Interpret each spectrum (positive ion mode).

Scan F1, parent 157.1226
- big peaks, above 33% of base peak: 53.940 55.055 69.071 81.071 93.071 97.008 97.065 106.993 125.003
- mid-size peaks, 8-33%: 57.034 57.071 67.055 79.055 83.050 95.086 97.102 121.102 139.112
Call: Peaks explained: 97.065 C6H9O+, 95.086 C7H11+, 93.071 C7H9+, 81.071 C6H9+, 69.071 C5H9+, 55.055 C4H7+. Likely formula C9H16O2 ([M+H]+, ion C9H17O2+). Estimated probability 0.96. tR 0.1 min.

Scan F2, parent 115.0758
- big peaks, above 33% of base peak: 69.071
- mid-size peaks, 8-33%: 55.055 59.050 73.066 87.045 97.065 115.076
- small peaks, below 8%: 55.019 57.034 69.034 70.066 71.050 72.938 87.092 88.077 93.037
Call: Fragments: 97.065 C6H9O+, 87.045 C4H7O2+, 69.071 C5H9+, 59.050 C3H7O+. Composition C6H11O2+; not identified further. Estimated probability 0.92. tR 0.1 min.

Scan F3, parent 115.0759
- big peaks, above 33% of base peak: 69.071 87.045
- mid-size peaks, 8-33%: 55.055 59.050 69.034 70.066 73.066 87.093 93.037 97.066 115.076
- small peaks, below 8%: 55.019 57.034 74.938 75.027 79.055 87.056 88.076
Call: Fragment formulas: 87.045 C4H7O2+, 69.071 C5H9+. Likely formula C6H10O2 ([M+H]+, ion C6H11O2+). Estimated probability 0.98. tR 0.6 min.
Candidates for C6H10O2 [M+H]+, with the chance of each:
- 5-Hexanolide, CC1CCCC(=O)O1 (0.26)
- 3-hexenoic acid, CCC=CCC(=O)O (0.09)
- 2,2-dimethyl-3-butenoic acid, C=CC(C)(C)C(=O)O (0.05)
- 4-Methyl-3-pentenoic acid, CC(C)=CCC(=O)O (0.04)
- not listed (0.56)

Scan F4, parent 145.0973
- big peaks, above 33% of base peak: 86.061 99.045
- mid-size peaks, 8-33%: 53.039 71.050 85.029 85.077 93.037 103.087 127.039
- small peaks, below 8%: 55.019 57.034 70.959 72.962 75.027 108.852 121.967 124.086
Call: Fragment formulas: 99.045 C5H7O2+, 86.061 C4H8NO+, 85.077 C4H9N2+, 71.050 C4H7O+. Composition C6H13N2O2+; not identified further. Estimated probability 1.00. tR 1.4 min.

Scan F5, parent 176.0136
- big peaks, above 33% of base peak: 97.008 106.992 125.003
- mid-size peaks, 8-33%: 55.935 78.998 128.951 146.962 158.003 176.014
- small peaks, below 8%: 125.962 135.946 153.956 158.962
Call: Unknown. tR 3.8 min.

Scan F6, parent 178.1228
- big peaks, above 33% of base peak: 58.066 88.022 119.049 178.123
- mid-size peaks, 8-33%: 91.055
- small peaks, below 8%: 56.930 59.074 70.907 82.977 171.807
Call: Peaks explained: 119.049 C8H7O+, 91.055 C7H7+, 58.066 C3H8N+. Composition C11H16NO+; not identified further. Estimated probability 1.00. tR 4.3 min.
Candidates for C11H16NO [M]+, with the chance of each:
- (3-formylphenyl)methyl-trimethylazanium, C[N+](C)(C)Cc1cccc(C=O)c1 (0.34)
- (2-formylphenyl)methyl-trimethylazanium, C[N+](C)(C)Cc1ccccc1C=O (0.27)
- trimethyl(phenacyl)azanium, C[N+](C)(C)CC(=O)c1ccccc1 (0.16)
- (4-formylphenyl)methyl-trimethylazanium, C[N+](C)(C)Cc1ccc(C=O)cc1 (0.04)
- not listed (0.19)

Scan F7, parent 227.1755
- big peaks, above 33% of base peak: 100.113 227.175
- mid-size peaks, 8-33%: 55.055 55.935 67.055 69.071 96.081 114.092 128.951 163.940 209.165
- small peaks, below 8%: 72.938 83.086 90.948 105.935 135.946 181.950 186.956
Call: Composition C12H23N2O2+; not identified further. Estimated probability 0.97. tR 4.7 min.

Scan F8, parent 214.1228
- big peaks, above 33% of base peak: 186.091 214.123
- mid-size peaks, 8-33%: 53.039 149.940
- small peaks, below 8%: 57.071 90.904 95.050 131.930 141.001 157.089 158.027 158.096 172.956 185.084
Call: Composition C14H16NO+; not identified further. Estimated probability 0.98. tR 5.3 min.

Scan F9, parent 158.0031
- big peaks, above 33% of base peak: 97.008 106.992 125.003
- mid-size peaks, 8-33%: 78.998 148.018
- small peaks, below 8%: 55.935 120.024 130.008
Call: Unknown. tR 5.5 min.

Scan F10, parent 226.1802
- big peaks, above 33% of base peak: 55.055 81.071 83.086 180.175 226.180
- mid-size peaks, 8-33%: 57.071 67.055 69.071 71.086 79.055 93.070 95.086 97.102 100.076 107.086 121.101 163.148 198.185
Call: Composition C13H24NO2+; not identified further. Estimated probability 1.00. tR 6.4 min.

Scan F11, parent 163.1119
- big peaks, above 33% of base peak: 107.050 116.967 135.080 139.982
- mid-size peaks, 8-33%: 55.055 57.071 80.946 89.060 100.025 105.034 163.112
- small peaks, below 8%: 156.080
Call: Assigned ions: 135.080 C9H11O+, 107.050 C7H7O+, 57.071 C4H9+. Composition C11H15O+; not identified further. Estimated probability 0.95. tR 7.1 min.

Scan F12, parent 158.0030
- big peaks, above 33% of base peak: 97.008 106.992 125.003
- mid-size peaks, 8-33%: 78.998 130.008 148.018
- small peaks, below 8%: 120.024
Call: No annotation. tR 7.2 min.

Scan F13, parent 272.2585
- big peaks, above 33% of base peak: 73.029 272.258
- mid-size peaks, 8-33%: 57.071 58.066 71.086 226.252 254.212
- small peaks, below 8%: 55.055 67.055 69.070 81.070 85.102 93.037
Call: Composition C16H34NO2+; not identified further. Estimated probability 0.99. tR 7.7 min.

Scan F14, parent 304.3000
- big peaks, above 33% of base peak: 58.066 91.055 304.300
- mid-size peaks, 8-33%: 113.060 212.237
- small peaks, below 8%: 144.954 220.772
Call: Peaks explained: 91.055 C7H7+, 58.066 C3H8N+. [M]+ of C21H38N: Benzododecinium, CCCCCCCCCCCC[N+](C)(C)Cc1ccccc1, or an isomer much like it. Class: Benzene and substituted derivatives. Estimated probability 0.97. tR 8.8 min.
Candidates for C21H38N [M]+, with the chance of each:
- Benzododecinium, CCCCCCCCCCCC[N+](C)(C)Cc1ccccc1 (0.97)
- not listed (0.03)

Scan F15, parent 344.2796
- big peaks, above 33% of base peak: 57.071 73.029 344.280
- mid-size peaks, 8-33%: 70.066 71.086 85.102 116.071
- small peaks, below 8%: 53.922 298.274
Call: Main product ions: 116.071 C5H10NO2+, 85.102 C6H13+, 73.029 C3H5O2+, 71.086 C5H11+, 70.066 C4H8N+, 57.071 C4H9+. Best ion formula, uncertain: C19H38NO4+. Estimated probability 0.73. tR 8.9 min.

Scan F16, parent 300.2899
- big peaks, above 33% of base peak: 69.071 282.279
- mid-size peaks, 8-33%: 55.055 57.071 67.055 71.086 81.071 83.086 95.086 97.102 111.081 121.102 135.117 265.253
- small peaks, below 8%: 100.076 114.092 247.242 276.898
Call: Fragments: 282.279 C18H36NO+, 97.102 C7H13+, 83.086 C6H11+, 69.071 C5H9+, 57.071 C4H9+, 55.055 C4H7+. Composition C18H38NO2+; not identified further. Class: Fatty Acyls. Estimated probability 1.00. tR 11.1 min.

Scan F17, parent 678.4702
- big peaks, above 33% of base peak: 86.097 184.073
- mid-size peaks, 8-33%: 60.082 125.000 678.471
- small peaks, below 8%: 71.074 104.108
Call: Peaks explained: 184.073 C5H15NO4P+, 86.097 C5H12N+. Composition C35H69NO9P+; not identified further. Class: Glycerophospholipids. Estimated probability 0.98. tR 11.7 min.

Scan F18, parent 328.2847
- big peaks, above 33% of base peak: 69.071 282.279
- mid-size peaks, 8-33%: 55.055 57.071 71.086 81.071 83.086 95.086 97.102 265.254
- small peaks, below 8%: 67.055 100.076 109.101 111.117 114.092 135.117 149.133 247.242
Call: Fragment formulas: 282.279 C18H36NO+, 97.102 C7H13+, 83.086 C6H11+, 69.071 C5H9+, 57.071 C4H9+, 55.055 C4H7+. Likely formula C19H37NO3 ([M+H]+, ion C19H38NO3+). Estimated probability 0.93. tR 13.4 min.

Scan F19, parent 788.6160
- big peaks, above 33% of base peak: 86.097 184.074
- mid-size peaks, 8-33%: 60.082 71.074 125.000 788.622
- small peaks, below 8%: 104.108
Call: Fragment formulas: 184.074 C5H15NO4P+, 125.000 C2H6O4P+, 86.097 C5H12N+, 60.082 C3H10N+. Fragments are those of a phosphatidylcholine. Mass fits PC 36:1, C44H86NO8P, as [M+H]+. Sum composition; the individual chains are not resolved. tR 13.6 min.

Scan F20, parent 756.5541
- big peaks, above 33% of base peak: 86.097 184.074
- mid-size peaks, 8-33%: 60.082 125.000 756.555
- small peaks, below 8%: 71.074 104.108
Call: Assigned ions: 184.074 C5H15NO4P+, 125.000 C2H6O4P+, 104.108 C5H14NO+, 86.097 C5H12N+, 60.082 C3H10N+. PC 34:3, C42H78NO8P, [M+H]+; phosphatidylcholine by its class-specific fragments. tR 13.9 min.

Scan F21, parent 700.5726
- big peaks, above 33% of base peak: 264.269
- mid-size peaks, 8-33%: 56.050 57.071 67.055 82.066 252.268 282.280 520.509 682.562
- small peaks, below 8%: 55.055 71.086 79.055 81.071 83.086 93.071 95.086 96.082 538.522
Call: Peaks explained: 682.562 C40H76NO7+, 520.509 C34H66NO2+, 264.269 C18H34N+, 82.066 C5H8N+, 57.071 C4H9+, 56.050 C3H6N+. Level 3: HexCer 18:1;O2/16:0 | C40H77NO8 | [M+H]+. tR 13.9 min.

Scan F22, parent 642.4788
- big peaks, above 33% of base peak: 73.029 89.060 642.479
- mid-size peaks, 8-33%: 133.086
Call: Peaks explained: 89.060 C4H9O2+, 73.029 C3H5O2+. Likely formula C32H64O11 ([M+NH4]+, ion C32H68NO11+). Estimated probability 0.97. tR 14.0 min.
Candidates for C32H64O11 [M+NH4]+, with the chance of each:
- CCCCCCCCCCCCCOCCOCCOCCOCCOCCOCCOCCOCCOCCOC=O (in silico) (0.05)
- CCCCCCCCCCCCCC(=O)OCCOCCOCCOCCOCCOCCOCCOCCOCCO (0.04)
- CCCCCCCCCCCCOCCOCCOCCOCCOCCOCCOCCOCCOCCOC(C)=O (0.04)
- not listed (0.87)

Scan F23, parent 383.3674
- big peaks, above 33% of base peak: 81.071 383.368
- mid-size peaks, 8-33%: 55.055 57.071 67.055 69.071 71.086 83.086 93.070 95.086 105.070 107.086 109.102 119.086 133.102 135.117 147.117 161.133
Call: Composition C28H47+; not identified further. Class: Steroids and steroid derivatives. Estimated probability 1.00. tR 14.1 min.
Candidates, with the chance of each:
- Campesterol, CC(C)C(C)CCC(C)C1CCC2C3CC=C4CC(O)CCC4(C)C3CCC12C as [M+H-H2O]+ (0.26)
- 6alpha-hydroxycampestanol, CC(C)C(C)CCC(C)C1CCC2C3CC(O)C4CC(O)CCC4(C)C3CCC12C as [M+H-2H2O]+ (0.04)
- not listed (0.70)

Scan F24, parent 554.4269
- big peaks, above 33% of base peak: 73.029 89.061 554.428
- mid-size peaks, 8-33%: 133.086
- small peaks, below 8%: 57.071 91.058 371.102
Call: Fragment formulas: 89.061 C4H9O2+, 73.029 C3H5O2+. Likely formula C28H56O9 ([M+NH4]+, ion C28H60NO9+). Estimated probability 0.96. tR 14.1 min.
Candidates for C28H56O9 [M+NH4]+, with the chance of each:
- CCCCCCCCCCCCCC(=O)OCCOCCOCCOCCOCCOCCOCCO (0.25)
- not listed (0.75)

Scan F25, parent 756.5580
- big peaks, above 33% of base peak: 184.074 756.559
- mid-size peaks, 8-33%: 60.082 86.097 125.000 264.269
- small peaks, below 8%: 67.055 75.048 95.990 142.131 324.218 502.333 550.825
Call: Assigned ions: 264.269 C18H34N+, 184.074 C5H15NO4P+, 86.097 C5H12N+. Level 3: PC 34:3 | C42H78NO8P | [M+H]+. Sum composition; the individual chains are not resolved. tR 14.6 min.

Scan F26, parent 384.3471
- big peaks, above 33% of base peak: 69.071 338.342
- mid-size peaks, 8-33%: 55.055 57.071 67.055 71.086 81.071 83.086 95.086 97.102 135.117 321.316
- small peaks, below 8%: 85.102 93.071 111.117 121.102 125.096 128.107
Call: Fragments: 338.342 C22H44NO+, 83.086 C6H11+, 81.071 C6H9+, 69.071 C5H9+, 57.071 C4H9+, 55.055 C4H7+. Likely formula C23H45NO3 ([M+H]+, ion C23H46NO3+). Class: Fatty Acyls. Estimated probability 0.96. tR 14.8 min.

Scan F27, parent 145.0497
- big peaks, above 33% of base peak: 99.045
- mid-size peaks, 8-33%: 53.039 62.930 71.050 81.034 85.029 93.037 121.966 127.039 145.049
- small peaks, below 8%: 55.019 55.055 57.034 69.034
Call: Level 3: related to the [M+H-H2O]+ ion of Monomethyl glutaric acid, COC(=O)CCCC(=O)O, with +O (+15.9949 Da). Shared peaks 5, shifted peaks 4. Ion formula C6H9O4+. The scaffold is a hypothesis. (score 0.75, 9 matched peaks). tR 17.2 min.

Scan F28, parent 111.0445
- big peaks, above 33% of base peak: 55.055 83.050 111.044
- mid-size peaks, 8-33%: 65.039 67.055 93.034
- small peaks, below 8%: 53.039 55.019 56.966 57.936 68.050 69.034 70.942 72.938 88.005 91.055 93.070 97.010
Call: Fragments: 93.034 C6H5O+, 83.050 C5H7O+, 67.055 C5H7+, 65.039 C5H5+, 55.055 C4H7+, 55.019 C3H3O+. Likely formula C6H6O2 ([M+H]+, ion C6H7O2+). Estimated probability 0.89. tR 17.2 min.
Candidates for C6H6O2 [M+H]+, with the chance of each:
- 2-Furanacetaldehyde, O=CCc1ccco1 (0.21)
- Hydroquinone, Oc1ccc(O)cc1 (0.05)
- Resorcinol, Oc1cccc(O)c1 (0.04)
- 2-(furan-3-yl)acetaldehyde, O=CCc1ccoc1 (0.03)
- not listed (0.67)

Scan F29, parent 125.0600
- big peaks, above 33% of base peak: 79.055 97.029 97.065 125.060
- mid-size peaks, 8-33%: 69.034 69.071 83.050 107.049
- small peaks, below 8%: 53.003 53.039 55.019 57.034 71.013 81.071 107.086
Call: Assigned ions: 107.049 C7H7O+, 97.065 C6H9O+, 97.029 C5H5O2+, 79.055 C6H7+, 69.071 C5H9+, 69.034 C4H5O+. Composition C7H9O2+; not identified further. Estimated probability 1.00. tR 17.2 min.

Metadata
Instrument: Q Exactive
Sample: run type: blank
Dataset: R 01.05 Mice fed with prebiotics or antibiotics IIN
